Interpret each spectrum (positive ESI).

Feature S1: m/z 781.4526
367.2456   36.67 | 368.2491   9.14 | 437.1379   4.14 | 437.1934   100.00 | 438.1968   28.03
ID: Unknown. Eluted at 349 s.

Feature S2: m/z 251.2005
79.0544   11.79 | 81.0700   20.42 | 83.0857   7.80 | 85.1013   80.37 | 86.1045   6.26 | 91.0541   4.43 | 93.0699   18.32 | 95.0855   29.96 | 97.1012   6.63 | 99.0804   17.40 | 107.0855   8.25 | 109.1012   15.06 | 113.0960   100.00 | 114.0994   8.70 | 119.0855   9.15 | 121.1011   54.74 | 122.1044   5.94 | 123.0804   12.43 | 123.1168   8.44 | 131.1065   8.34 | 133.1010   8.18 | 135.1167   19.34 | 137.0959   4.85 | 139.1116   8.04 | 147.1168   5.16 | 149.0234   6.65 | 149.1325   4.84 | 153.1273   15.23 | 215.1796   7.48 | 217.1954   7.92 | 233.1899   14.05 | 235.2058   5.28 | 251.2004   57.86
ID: Ion formula C16H27O2+; adduct and structure open. Eluted at 349 s.
Annotated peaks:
251.2004 = precursor
233.1899 = C16H25O+
215.1796 = C16H23+
153.1273 = C10H17O+
147.1168 = C11H15+
139.1116 = C9H15O+
137.0959 = C9H13O+
133.1010 = C10H13+
131.1065 = C7H15O2+
123.0804 = C8H11O+
119.0855 = C9H11+
113.0960 = C7H13O+
109.1012 = C8H13+
107.0855 = C8H11+
99.0804 = C6H11O+
97.1012 = C7H13+
95.0855 = C7H11+
93.0699 = C7H9+
91.0541 = C7H7+
85.1013 = C6H13+
83.0857 = C6H11+
81.0700 = C6H9+
79.0544 = C6H7+

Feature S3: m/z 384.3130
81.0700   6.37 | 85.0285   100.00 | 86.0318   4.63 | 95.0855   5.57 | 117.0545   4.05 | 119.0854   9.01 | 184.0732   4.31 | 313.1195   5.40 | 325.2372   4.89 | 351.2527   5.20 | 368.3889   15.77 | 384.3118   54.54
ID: Ion formula C22H42NO4+; adduct and structure open. Likely class: Fatty Acyls. Eluted at 350 s.
Annotated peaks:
384.3118 = precursor
325.2372 = C19H33O4+
119.0854 = C9H11+
117.0545 = C5H9O3+
95.0855 = C7H11+
85.0285 = C4H5O2+
81.0700 = C6H9+

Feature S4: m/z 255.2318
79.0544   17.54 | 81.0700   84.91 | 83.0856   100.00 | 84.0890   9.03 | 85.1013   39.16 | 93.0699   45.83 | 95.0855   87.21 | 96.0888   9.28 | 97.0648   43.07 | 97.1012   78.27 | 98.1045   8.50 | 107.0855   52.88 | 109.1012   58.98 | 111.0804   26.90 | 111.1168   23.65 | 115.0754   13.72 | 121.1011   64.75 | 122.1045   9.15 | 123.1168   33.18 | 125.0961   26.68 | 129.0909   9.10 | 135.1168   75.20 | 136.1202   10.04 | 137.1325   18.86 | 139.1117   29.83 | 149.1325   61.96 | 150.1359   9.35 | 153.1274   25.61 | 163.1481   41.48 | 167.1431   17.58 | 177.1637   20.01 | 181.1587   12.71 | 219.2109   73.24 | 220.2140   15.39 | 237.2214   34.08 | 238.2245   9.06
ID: Ion formula C16H31O2+; adduct and structure open. Likely class: Fatty Acyls. Eluted at 350 s.
Annotated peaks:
237.2214 = C16H29O+
219.2109 = C16H27+
181.1587 = C12H21O+
177.1637 = C13H21+
167.1431 = C11H19O+
153.1274 = C10H17O+
139.1117 = C9H15O+
137.1325 = C10H17+
129.0909 = C7H13O2+
125.0961 = C8H13O+
115.0754 = C6H11O2+
111.1168 = C8H15+
111.0804 = C7H11O+
109.1012 = C8H13+
107.0855 = C8H11+
97.1012 = C7H13+
97.0648 = C6H9O+
95.0855 = C7H11+
93.0699 = C7H9+
85.1013 = C6H13+
83.0856 = C6H11+
81.0700 = C6H9+
79.0544 = C6H7+

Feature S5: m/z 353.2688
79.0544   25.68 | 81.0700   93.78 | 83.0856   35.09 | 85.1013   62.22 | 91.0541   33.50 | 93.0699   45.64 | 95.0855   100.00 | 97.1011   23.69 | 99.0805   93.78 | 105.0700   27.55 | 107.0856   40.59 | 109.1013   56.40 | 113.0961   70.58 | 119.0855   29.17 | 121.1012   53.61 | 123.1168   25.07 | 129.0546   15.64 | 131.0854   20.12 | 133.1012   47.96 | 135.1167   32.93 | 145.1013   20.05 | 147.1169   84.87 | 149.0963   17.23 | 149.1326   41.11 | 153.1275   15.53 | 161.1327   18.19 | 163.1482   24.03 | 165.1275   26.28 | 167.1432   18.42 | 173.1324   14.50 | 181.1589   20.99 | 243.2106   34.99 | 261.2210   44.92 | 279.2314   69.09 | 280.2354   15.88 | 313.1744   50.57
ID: Tentative: MG 18:3 (C21H36O4, [M+H]+). The chain is known only by its carbons and double bonds. Compound class: monoacylglycerol. Eluted at 352 s.
Annotated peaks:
261.2210 = C18H29O+
243.2106 = C18H27+
173.1324 = C13H17+
163.1482 = C12H19+
161.1327 = C12H17+
147.1169 = C11H15+
145.1013 = C11H13+
133.1012 = C10H13+
131.0854 = C10H11+
119.0855 = C9H11+
109.1013 = C8H13+
107.0856 = C8H11+
105.0700 = C8H9+
99.0805 = C6H11O+
97.1011 = C7H13+
95.0855 = C7H11+
93.0699 = C7H9+
91.0541 = C7H7+
83.0856 = C6H11+
81.0700 = C6H9+
79.0544 = C6H7+

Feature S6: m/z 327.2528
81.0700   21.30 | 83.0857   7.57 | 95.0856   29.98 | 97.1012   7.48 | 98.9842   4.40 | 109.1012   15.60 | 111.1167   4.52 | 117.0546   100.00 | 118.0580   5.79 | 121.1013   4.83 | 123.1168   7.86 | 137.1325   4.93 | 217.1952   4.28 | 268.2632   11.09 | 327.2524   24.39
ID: Ion formula C19H35O4+; adduct and structure open. Eluted at 353 s.
Annotated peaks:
327.2524 = precursor
217.1952 = C16H25+
137.1325 = C10H17+
117.0546 = C5H9O3+
111.1167 = C8H15+
109.1012 = C8H13+
97.1012 = C7H13+
95.0856 = C7H11+
83.0857 = C6H11+
81.0700 = C6H9+

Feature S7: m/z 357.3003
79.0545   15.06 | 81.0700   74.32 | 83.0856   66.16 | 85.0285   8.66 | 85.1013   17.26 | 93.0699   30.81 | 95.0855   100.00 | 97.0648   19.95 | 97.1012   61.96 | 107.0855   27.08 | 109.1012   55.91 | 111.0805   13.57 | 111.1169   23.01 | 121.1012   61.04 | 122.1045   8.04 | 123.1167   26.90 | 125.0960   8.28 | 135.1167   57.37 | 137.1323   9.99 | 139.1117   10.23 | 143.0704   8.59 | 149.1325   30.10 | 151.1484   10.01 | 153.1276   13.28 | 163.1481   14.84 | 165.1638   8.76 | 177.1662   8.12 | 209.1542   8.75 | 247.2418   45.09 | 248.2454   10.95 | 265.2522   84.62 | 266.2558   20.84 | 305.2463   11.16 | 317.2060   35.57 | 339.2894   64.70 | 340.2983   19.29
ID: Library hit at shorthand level: MG 18:1 | C21H40O4 | [M+H]+. Double-bond position and branching are not determined. Belongs to monoacylglycerol. Eluted at 355 s.
Annotated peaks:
339.2894 = C21H39O3+
265.2522 = C18H33O+
247.2418 = C18H31+
165.1638 = C12H21+
163.1481 = C12H19+
153.1276 = C10H17O+
151.1484 = C11H19+
139.1117 = C9H15O+
137.1323 = C10H17+
125.0960 = C8H13O+
111.1169 = C8H15+
111.0805 = C7H11O+
109.1012 = C8H13+
107.0855 = C8H11+
97.1012 = C7H13+
97.0648 = C6H9O+
95.0855 = C7H11+
93.0699 = C7H9+
85.1013 = C6H13+
83.0856 = C6H11+
81.0700 = C6H9+

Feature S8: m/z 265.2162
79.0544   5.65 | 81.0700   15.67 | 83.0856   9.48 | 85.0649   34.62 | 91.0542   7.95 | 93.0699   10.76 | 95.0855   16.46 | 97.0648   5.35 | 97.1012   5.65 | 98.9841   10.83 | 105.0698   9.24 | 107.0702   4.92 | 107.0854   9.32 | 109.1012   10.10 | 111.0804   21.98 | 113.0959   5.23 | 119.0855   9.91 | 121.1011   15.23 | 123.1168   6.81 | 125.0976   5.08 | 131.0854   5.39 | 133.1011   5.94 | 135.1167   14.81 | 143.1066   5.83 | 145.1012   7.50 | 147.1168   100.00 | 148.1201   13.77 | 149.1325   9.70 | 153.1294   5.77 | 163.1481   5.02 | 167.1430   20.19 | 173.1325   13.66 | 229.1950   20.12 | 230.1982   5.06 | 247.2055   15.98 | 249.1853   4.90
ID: Ion formula C17H29O2+; adduct and structure open. Eluted at 356 s.
Annotated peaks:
249.1853 = C16H25O2+
247.2055 = C17H27O+
229.1950 = C17H25+
167.1430 = C11H19O+
163.1481 = C12H19+
147.1168 = C11H15+
145.1012 = C11H13+
143.1066 = C8H15O2+
133.1011 = C10H13+
131.0854 = C10H11+
119.0855 = C9H11+
113.0959 = C7H13O+
111.0804 = C7H11O+
109.1012 = C8H13+
107.0854 = C8H11+
105.0698 = C8H9+
97.1012 = C7H13+
97.0648 = C6H9O+
95.0855 = C7H11+
93.0699 = C7H9+
91.0542 = C7H7+
85.0649 = C5H9O+
83.0856 = C6H11+
81.0700 = C6H9+
79.0544 = C6H7+

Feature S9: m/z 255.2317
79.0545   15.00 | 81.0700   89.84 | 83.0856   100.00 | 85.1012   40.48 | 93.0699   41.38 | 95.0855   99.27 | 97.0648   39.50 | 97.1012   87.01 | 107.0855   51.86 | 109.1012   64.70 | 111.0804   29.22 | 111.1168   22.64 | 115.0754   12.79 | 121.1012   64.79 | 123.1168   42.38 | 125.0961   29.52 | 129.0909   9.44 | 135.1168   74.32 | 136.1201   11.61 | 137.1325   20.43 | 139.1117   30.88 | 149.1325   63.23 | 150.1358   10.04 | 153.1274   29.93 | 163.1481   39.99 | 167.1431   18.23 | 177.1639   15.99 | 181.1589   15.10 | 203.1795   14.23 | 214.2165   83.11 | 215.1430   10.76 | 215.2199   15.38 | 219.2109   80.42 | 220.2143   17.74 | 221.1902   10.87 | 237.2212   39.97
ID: Ion formula C16H31O2+; adduct and structure open. Likely class: Fatty Acyls. Eluted at 356 s.
Annotated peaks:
237.2212 = C16H29O+
221.1902 = C15H25O+
219.2109 = C16H27+
203.1795 = C15H23+
181.1589 = C12H21O+
177.1639 = C13H21+
167.1431 = C11H19O+
153.1274 = C10H17O+
139.1117 = C9H15O+
137.1325 = C10H17+
129.0909 = C7H13O2+
125.0961 = C8H13O+
115.0754 = C6H11O2+
111.1168 = C8H15+
111.0804 = C7H11O+
109.1012 = C8H13+
107.0855 = C8H11+
97.1012 = C7H13+
97.0648 = C6H9O+
95.0855 = C7H11+
93.0699 = C7H9+
85.1012 = C6H13+
83.0856 = C6H11+
81.0700 = C6H9+
79.0545 = C6H7+

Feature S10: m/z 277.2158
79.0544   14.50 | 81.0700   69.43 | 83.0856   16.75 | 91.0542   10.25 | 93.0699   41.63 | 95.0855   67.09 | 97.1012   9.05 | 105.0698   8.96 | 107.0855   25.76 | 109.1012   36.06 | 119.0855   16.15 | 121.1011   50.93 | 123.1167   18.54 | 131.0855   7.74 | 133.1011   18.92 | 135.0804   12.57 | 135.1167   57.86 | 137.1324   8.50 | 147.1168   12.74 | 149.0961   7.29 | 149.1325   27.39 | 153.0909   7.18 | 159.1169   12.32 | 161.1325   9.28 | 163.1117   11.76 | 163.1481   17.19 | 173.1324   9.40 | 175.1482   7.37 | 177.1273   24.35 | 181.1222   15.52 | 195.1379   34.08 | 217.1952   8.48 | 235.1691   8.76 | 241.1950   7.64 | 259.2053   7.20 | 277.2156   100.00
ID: Ion formula C18H29O2+; adduct and structure open. Eluted at 356 s.
Annotated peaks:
277.2156 = precursor
259.2053 = C18H27O+
241.1950 = C18H25+
235.1691 = C15H23O2+
217.1952 = C16H25+
195.1379 = C12H19O2+
181.1222 = C11H17O2+
177.1273 = C12H17O+
175.1482 = C13H19+
173.1324 = C13H17+
163.1481 = C12H19+
163.1117 = C11H15O+
161.1325 = C12H17+
159.1169 = C12H15+
153.0909 = C9H13O2+
149.0961 = C10H13O+
147.1168 = C11H15+
137.1324 = C10H17+
135.0804 = C9H11O+
133.1011 = C10H13+
131.0855 = C10H11+
119.0855 = C9H11+
109.1012 = C8H13+
107.0855 = C8H11+
105.0698 = C8H9+
97.1012 = C7H13+
95.0855 = C7H11+
93.0699 = C7H9+
91.0542 = C7H7+
83.0856 = C6H11+
81.0700 = C6H9+
79.0544 = C6H7+

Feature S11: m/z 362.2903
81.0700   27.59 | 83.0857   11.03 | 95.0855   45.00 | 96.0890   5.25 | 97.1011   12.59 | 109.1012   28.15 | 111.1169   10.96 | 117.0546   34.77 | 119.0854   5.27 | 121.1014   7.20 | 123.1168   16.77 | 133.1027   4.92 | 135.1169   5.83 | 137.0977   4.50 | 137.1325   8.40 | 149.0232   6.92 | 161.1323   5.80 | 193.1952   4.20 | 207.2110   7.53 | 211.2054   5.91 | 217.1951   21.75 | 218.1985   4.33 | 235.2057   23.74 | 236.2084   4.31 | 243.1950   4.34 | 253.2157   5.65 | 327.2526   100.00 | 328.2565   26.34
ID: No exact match. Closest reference: MG 15:0;O ([M+NH4]+ 350.2901), shifted by +12.0000 (+C). (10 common, 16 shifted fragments) Likely C19H36O5, observed as [M+NH4]+. The scaffold is a hypothesis. Eluted at 357 s.
Annotated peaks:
327.2526 = C19H35O4+
253.2157 = C16H29O2+
235.2057 = C16H27O+
217.1951 = C16H25+
161.1323 = C12H17+
119.0854 = C9H11+
117.0546 = C5H9O3+
111.1169 = C8H15+
109.1012 = C8H13+
97.1011 = C7H13+
95.0855 = C7H11+
83.0857 = C6H11+
81.0700 = C6H9+

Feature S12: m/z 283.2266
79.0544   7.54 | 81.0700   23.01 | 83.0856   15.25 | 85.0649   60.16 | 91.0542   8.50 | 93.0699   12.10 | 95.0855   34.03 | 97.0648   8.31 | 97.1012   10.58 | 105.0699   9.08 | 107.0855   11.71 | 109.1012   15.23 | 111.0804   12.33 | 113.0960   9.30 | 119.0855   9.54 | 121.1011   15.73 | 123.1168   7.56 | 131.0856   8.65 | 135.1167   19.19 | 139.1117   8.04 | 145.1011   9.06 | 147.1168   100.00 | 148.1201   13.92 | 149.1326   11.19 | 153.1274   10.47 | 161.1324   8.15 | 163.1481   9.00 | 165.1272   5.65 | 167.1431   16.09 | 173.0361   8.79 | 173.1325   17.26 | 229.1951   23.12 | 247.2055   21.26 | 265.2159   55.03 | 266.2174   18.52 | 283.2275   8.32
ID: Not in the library, but it fragments like FA 18:2;O offset by -14.0157 = -CH2. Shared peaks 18, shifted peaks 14. So [M+H]+ of C17H30O3. Likely change: one CH2 fewer (demethylated form or lower homolog). Treat the relationship as a lead only. Eluted at 358 s.
Annotated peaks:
283.2275 = precursor
265.2159 = C17H29O2+
247.2055 = C17H27O+
229.1951 = C17H25+
167.1431 = C11H19O+
165.1272 = C11H17O+
163.1481 = C12H19+
153.1274 = C10H17O+
147.1168 = C11H15+
145.1011 = C11H13+
139.1117 = C9H15O+
131.0856 = C10H11+
119.0855 = C9H11+
113.0960 = C7H13O+
111.0804 = C7H11O+
109.1012 = C8H13+
107.0855 = C8H11+
105.0699 = C8H9+
97.1012 = C7H13+
97.0648 = C6H9O+
95.0855 = C7H11+
93.0699 = C7H9+
91.0542 = C7H7+
85.0649 = C5H9O+
83.0856 = C6H11+
81.0700 = C6H9+
79.0544 = C6H7+

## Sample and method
Organisms in the study include: Homo sapiens, Propionibacterium acnes
MS platform: Q Exactive
Preparation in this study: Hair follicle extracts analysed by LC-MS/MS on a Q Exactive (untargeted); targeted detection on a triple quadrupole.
Material: hair follicle extract
Project: hair follicles propimycin detection
Repository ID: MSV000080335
